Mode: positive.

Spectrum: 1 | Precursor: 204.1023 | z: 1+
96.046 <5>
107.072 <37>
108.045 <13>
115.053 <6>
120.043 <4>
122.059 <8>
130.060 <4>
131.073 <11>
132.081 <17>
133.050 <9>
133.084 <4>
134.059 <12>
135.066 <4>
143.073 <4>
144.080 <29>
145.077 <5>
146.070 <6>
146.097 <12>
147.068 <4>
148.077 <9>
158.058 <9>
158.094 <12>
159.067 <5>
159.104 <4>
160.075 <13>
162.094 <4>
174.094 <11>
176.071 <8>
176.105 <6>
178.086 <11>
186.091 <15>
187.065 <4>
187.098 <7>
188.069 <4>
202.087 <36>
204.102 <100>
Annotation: Ion formula C12H14NO2+; adduct and structure open. (p = 0.97). Retention time: 26 s.
Peaks:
  204.102: C12H14NO2+ (precursor)
  186.091: C12H12NO+ loss of H2O
  178.086: C10H12NO2+ loss of C2H2
  176.071: C10H10NO2+ loss of C2H4
  159.104: C11H13N+•
  147.068: C9H9NO+•
  146.097: C10H12N+ loss of C2H2O2
  144.080: C10H10N+ loss of C2H4O2
  143.073: C10H9N+•
  132.081: C9H10N+ loss of C3H4O2
  131.073: C9H9N+•
  122.059: C7H8NO+ loss of C5H6O
  108.045: C6H6NO+ loss of C6H8O
  107.072: C7H9N+•

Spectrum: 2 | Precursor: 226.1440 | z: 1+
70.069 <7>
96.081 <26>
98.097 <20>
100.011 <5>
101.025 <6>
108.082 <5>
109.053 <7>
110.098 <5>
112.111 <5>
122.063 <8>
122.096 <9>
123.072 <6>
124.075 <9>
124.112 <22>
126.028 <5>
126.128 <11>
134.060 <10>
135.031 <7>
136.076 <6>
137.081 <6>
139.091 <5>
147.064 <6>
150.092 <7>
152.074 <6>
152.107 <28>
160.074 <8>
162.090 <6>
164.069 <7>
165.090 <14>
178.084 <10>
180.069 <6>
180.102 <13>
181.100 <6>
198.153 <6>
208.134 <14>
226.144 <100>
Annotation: Ion formula C12H20NO3+; adduct and structure open. (p = 0.97). Retention time: 27 s.
Peaks:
  226.144: C12H20NO3+ (precursor)
  208.134: C12H18NO2+ loss of H2O
  180.102: C10H14NO2+ loss of C2H6O
  165.090: C10H13O2+ loss of C2H7NO
  152.107: C9H14NO+ loss of C3H6O2
  150.092: C9H12NO+ loss of C3H8O2
  136.076: C8H10NO+ loss of C4H10O2
  126.128: C8H16N+
  124.112: C8H14N+
  124.075: C7H10NO+
  122.096: C8H12N+
  112.111: C7H14N+
  109.053: C6H7NO+•
  108.082: C7H10N+
  98.097: C6H12N+
  96.081: C6H10N+

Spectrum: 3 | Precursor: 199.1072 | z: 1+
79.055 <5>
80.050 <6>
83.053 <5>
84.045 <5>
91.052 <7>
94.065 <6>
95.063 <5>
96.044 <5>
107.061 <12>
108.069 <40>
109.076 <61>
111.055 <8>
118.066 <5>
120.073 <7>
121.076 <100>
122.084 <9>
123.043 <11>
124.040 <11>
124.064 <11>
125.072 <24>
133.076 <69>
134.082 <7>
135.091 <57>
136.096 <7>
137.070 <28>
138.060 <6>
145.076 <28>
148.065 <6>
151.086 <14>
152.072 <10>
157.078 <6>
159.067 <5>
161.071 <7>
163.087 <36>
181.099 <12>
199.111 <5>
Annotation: Ion C9H15N2O3+, likely [M+H]+ of C9H14N2O3; structure open. Likely class: Diazines. (p = 0.98). Retention time: 30 s.
Peaks:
  163.087: C9H11N2O+ loss of 2 H2O
  151.086: C8H11N2O+ loss of CH4O2
  145.076: C9H9N2+ loss of 3 H2O
  137.070: C7H9N2O+ loss of C2H6O2
  135.091: C8H11N2+ loss of CH2O2 + H2O
  133.076: C8H9N2+ loss of CH6O3
  125.072: C6H9N2O+ loss of C3H6O2
  124.040: C6H6NO2+ loss of C3H9NO
  121.076: C7H9N2+ loss of C2H6O3
  118.066: C8H8N+ loss of CH7NO3
  111.055: C5H7N2O+ loss of C4H8O2
  109.076: C6H9N2+ loss of C3H6O3
  108.069: C6H8N2+•
  107.061: C6H7N2+ loss of C3H8O3
  96.044: C5H6NO+
  94.065: C6H8N+
  84.045: C4H6NO+
  80.050: C5H6N+
  79.055: C6H7+
Structure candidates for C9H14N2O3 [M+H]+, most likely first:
  2-Methyl-3-(2',3',4'-trihydroxybutyl)pyrazine, Cc1nccnc1CC(O)C(O)CO (0.36)
  4-(6-methylpyrazin-2-yl)butane-1,2,3-triol, Cc1cncc(CC(O)C(O)CO)n1 (0.17)
  other (0.47)

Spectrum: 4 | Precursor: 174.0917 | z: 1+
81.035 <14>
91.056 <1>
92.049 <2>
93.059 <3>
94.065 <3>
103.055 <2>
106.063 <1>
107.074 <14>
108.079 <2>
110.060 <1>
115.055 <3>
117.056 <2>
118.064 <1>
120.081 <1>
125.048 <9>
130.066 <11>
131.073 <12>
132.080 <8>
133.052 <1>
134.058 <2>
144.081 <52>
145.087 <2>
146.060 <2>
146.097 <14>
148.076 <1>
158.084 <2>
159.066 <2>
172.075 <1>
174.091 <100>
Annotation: Ion formula C11H12NO+; adduct and structure open. (p = 0.99). Retention time: 35 s.
Peaks:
  174.091: C11H12NO+ (precursor)
  146.097: C10H12N+ loss of CO
  146.060: C9H8NO+ loss of C2H4
  144.081: C10H10N+ loss of CH2O
  131.073: C9H9N+•
  130.066: C9H8N+ loss of C2H4O
  115.055: C9H7+ loss of C2H5NO
  107.074: C7H9N+•
  103.055: C8H7+ loss of C3H5NO
  94.065: C6H8N+ loss of C5H4O
Structure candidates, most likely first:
  C[n+]1cccc(Cc2ccco2)c1 as [M]+ (in silico) (0.06)
  5-(furan-2-ylmethyl)-2-methylpyridine, Cc1ccc(Cc2ccco2)cn1 as [M+H]+ (0.04)
  other (0.90)

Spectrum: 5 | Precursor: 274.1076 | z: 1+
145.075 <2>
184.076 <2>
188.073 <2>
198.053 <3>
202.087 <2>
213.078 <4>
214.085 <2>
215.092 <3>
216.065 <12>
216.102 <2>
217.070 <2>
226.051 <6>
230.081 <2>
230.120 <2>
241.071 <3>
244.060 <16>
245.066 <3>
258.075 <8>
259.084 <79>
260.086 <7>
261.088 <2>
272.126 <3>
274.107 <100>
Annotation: Ion C15H16NO4+, likely [M+H]+ of C15H15NO4; structure open. (p = 0.97). Retention time: 35 s.
Peaks:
  274.107: C15H16NO4+ (precursor)
  259.084: C14H13NO4+•
  244.060: C13H10NO4+ loss of C2H6
  226.051: C13H8NO3+ loss of C2H8O
  216.065: C12H10NO3+ loss of C3H6O

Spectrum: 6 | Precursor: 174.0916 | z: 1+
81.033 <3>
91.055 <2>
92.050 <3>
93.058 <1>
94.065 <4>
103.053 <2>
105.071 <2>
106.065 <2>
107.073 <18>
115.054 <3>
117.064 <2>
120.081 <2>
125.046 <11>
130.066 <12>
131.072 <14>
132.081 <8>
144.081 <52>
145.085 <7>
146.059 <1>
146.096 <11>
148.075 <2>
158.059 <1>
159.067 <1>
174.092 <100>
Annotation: Ion formula C11H12NO+; adduct and structure open. (p = 0.99). Retention time: 36 s.
Peaks:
  174.092: C11H12NO+ (precursor)
  146.096: C10H12N+ loss of CO
  144.081: C10H10N+ loss of CH2O
  132.081: C9H10N+ loss of C2H2O
  131.072: C9H9N+•
  130.066: C9H8N+ loss of C2H4O
  120.081: C8H10N+ loss of C3H2O
  115.054: C9H7+ loss of C2H5NO
  107.073: C7H9N+•
  94.065: C6H8N+ loss of C5H4O
  92.050: C6H6N+ loss of C5H6O
  81.033: C5H5O+ loss of C6H7N
Structure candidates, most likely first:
  C[n+]1cccc(Cc2ccco2)c1 as [M]+ (in silico) (0.06)
  5-(furan-2-ylmethyl)-2-methylpyridine, Cc1ccc(Cc2ccco2)cn1 as [M+H]+ (0.04)
  other (0.90)

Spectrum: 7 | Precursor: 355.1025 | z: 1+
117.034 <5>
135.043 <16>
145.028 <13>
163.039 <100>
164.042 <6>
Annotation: C16H18O9, seen as [M+H]+. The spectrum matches Chlorogenic Acid, O=C(C=Cc1ccc(O)c(O)c1)OC1CC(O)(C(=O)O)CC(O)C1O (MSI level 2). Alternative with the same formula: Cryptochlorogenic acid (O=C(C=Cc1ccc(O)c(O)c1)OC1C(O)CC(O)(C(=O)O)CC1O). Compound class: Organooxygen compounds. Retention time: 37 s.
Peaks:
  163.039: C9H7O3+
  145.028: C9H5O2+
  135.043: C8H7O2+
  117.034: C8H5O+

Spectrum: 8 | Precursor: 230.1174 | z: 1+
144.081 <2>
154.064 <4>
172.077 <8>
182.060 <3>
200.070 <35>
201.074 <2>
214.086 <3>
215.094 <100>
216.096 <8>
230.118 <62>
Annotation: Ion C14H16NO2+, likely [M+H]+ of C14H15NO2; structure open. (p = 0.98). Retention time: 38 s.
Peaks:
  230.118: C14H16NO2+ (precursor)
  215.094: C13H13NO2+•
  200.070: C12H10NO2+ loss of C2H6
  172.077: C11H10NO+ loss of C3H6O

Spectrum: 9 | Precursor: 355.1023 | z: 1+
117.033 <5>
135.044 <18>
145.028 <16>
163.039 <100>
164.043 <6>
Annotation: [M+H]+ of Chlorogenic Acid (C16H18O9); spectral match. Oc1cc(C=CC(=O)OC2CC(O)(C(=O)O)CC(O)C2O)ccc1O The spectrum does not separate it from Cryptochlorogenic acid (O=C(C=Cc1ccc(O)c(O)c1)OC1C(O)CC(O)(C(=O)O)CC1O). Retention time: 39 s.
Peaks:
  163.039: C9H7O3+
  145.028: C9H5O2+
  135.044: C8H7O2+
  117.033: C8H5O+

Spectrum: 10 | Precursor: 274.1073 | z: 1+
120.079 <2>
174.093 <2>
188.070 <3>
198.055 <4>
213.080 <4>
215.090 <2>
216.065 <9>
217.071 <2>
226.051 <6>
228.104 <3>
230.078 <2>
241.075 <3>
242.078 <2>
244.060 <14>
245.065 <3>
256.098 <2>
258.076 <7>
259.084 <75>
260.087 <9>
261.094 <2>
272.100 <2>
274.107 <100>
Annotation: Ion C15H16NO4+, likely [M+H]+ of C15H15NO4; structure open. (p = 0.98). Retention time: 39 s.
Peaks:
  259.084: C14H13NO4+•
  258.076: C14H12NO4+ loss of CH4
  244.060: C13H10NO4+ loss of C2H6
  226.051: C13H8NO3+ loss of C2H8O
  216.065: C12H10NO3+ loss of C3H6O
  198.055: C12H8NO2+ loss of C3H8O2

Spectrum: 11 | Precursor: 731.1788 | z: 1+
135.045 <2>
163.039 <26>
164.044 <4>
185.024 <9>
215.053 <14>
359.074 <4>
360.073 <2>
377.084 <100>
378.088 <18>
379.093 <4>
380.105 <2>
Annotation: Ion formula C32H36NaO18+; adduct and structure open. (p = 1.00). Retention time: 54 s.
Peaks:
  377.084: C16H18NaO9+
  215.053: C7H12NaO6+
  163.039: C9H7O3+

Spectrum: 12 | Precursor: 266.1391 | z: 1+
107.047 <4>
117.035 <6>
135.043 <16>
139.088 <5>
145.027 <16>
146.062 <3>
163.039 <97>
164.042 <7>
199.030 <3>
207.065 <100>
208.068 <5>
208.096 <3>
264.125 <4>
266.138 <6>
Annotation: Caffeoylcholine, C14H20NO4, [M]+, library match (level 2). SMILES C[N+](C)(C)CCOC(=O)C=Cc1ccc(O)c(O)c1 A positional isomer or stereoisomer could give the same spectrum. Retention time: 58 s.
Peaks:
  266.138: C14H20NO4+ (precursor)
  207.065: C11H11O4+ (piece *CCOC(=O)C=Cc1ccc(O)c(O)c1)
  163.039: C9H7O3+ caffeoyl acylium

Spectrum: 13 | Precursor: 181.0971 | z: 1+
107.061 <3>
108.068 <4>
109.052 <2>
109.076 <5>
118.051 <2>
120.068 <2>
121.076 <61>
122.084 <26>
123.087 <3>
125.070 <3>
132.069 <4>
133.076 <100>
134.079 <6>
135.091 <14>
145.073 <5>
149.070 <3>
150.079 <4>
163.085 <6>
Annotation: Ion formula C9H13N2O2+; adduct and structure open. (p = 1.00). Retention time: 61 s.
Peaks:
  135.091: C8H11N2+ loss of CH2O2
  133.076: C8H9N2+ loss of CH4O2
  122.084: C7H10N2+•
  121.076: C7H9N2+ loss of C2H4O2
  109.076: C6H9N2+ loss of C3H4O2

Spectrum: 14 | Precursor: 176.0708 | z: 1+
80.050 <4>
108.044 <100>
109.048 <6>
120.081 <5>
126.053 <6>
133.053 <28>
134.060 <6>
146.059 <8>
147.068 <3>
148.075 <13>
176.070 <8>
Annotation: Ion C10H10NO2+, likely [M+H]+ of C10H9NO2; structure open. (p = 0.97). Retention time: 68 s.
Peaks:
  176.070: C10H10NO2+ (precursor)
  148.075: C9H10NO+ loss of CO
  146.059: C9H8NO+ loss of CH2O
  134.060: C8H8NO+ loss of C2H2O
  133.053: C8H7NO+•
  120.081: C8H10N+ loss of C2O2
  108.044: C6H6NO+ loss of C4H4O
  80.050: C5H6N+ loss of C5H4O2
Structure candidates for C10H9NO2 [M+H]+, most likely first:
  Oc1ccc(Cc2ccco2)nc1 (in silico) (0.17)
  other (0.83)

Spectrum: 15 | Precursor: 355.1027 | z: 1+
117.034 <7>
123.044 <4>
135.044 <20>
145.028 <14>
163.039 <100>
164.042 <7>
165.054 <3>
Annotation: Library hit: Chlorogenic Acid; C16H18O9; [M+H]+; O=C(C=Cc1ccc(O)c(O)c1)OC1CC(O)(C(=O)O)CC(O)C1O. Alternative with the same formula: Cryptochlorogenic acid (O=C(C=Cc1ccc(O)c(O)c1)OC1C(O)CC(O)(C(=O)O)CC1O). Retention time: 89 s.
Peaks:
  163.039: C9H7O3+
  145.028: C9H5O2+
  135.044: C8H7O2+
  117.034: C8H5O+

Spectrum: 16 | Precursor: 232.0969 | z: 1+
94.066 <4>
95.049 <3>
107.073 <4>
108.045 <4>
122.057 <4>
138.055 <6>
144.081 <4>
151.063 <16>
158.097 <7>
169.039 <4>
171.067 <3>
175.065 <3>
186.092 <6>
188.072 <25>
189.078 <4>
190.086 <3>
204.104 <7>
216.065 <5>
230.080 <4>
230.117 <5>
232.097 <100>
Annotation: Ion formula C13H14NO3+; adduct and structure open. (p = 0.99). Retention time: 90 s.
Peaks:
  232.097: C13H14NO3+ (precursor)
  190.086: C11H12NO2+ loss of C2H2O
  188.072: C11H10NO2+ loss of C2H4O
  186.092: C12H12NO+ loss of CH2O2
  158.097: C11H12N+ loss of C2H2O3
  151.063: C8H9NO2+•
  144.081: C10H10N+ loss of C3H4O3
  138.055: C7H8NO2+ loss of C6H6O
  108.045: C6H6NO+
  107.073: C7H9N+•
  95.049: C6H7O+

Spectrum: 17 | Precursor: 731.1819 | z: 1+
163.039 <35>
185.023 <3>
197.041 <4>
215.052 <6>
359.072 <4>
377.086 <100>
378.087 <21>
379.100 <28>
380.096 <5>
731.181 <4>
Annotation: Ion formula C32H36NaO18+; adduct and structure open. Likely class: Organooxygen compounds. (p = 1.00). Retention time: 90 s.
Peaks:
  731.181: C32H36NaO18+ (precursor)
  379.100: C16H20NaO9+
  215.052: C7H12NaO6+
  163.039: C9H7O3+

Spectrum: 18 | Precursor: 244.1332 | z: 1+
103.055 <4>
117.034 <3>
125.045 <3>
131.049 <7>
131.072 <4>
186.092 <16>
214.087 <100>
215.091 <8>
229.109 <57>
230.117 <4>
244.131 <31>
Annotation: Ion C15H18NO2+, likely [M+H]+ of C15H17NO2; structure open. (p = 0.90). Retention time: 94 s.
Peaks:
  244.131: C15H18NO2+ (precursor)
  229.109: C14H15NO2+•
  214.087: C13H12NO2+ loss of C2H6
  186.092: C12H12NO+ loss of C3H6O
  131.049: C9H7O+
Structure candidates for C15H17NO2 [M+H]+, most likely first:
  5,8-dimethoxy-1,2,3,4-tetrahydroacridine, COc1ccc(OC)c2nc3c(cc12)CCCC3 (0.13)
  other (0.87)

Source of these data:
Source given for the study: food metagenome
Acquired on: maXis
Run details: extract: ethanol; material: food and beverage; method: C18 RP-UHPLC, Bruker maXis Impact Q-TOF, positive mode LC-MS/MS
Data set: Global Foodomics dataset 3500
Keywords: food
Accession: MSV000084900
